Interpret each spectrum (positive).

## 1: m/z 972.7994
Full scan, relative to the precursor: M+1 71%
81.0703	40 C6H9+,
91.0545	43 C7H7+,
95.0857	39 C7H11+,
105.0700	34 C8H9+,
119.0854	40 C9H11+,
133.1009	37 C10H13+,
203.1789	53 C15H23+,
341.3040	88,
627.5336	100 C41H71O4+,
651.5335	97 C43H71O4+
Result: triacylglycerol; TG 60:10; C63H102O6; [M+NH4]+. RT 16.2 min. Energy setting: 25.

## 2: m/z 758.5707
184.0730	100 C5H15NO4P+
Result: [M+H]+ of PC 34:2, C42H80NO8P (rule-based lipid annotation). RT 16.2 min. Energy setting: 25.

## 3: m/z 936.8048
81.0703	66 C6H9+,
95.0859	74 C7H11+,
109.1013	41 C8H13+,
121.1012	38 C9H13+,
587.5029	49 C38H67O4+,
589.5186	78 C38H69O4+,
601.5185	100 C39H69O4+,
637.5184	74 C42H69O4+,
639.5342	99 C42H71O4+,
651.5339	51 C43H71O4+
Result: Lipid: TG 57:7 (C60H102O6, [M+NH4]+). RT 16.3 min. Energy setting: 25.

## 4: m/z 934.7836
81.0704	21 C6H9+,
83.0860	10 C6H11+,
93.0703	11 C7H9+,
95.0859	23 C7H11+,
109.1015	14 C8H13+,
121.1011	12 C9H13+,
135.1166	9 C10H15+,
589.5183	100 C38H69O4+,
637.5179	15 C42H69O4+,
647.5019	19 C43H67O4+
Result: triacylglycerol; TG 57:8; C60H100O6; [M+NH4]+. Only the total of carbons and double bonds is known. RT 16.3 min. Energy setting: 25.

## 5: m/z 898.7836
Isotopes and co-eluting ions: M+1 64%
81.0704	17 C6H9+,
83.0859	7 C6H11+,
95.0859	18 C7H11+,
109.1013	10 C8H13+,
123.1168	7 C9H15+,
263.2364	9 C18H31O+,
599.5024	26 C39H67O4+,
600.5064	52,
601.5186	48 C39H69O4+,
602.5218	100
Result: Level 3: TG 54:5 | C57H100O6 | [M+NH4]+. RT 16.3 min. Energy setting: 25.

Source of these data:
MS platform: Thermo Q Exactive Plus Orbitrap
Study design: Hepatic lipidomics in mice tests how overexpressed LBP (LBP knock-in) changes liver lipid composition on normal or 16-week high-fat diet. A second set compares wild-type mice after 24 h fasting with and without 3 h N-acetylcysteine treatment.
Method: positive mode, reversed phase C18
Run type: pooled QC
Sample: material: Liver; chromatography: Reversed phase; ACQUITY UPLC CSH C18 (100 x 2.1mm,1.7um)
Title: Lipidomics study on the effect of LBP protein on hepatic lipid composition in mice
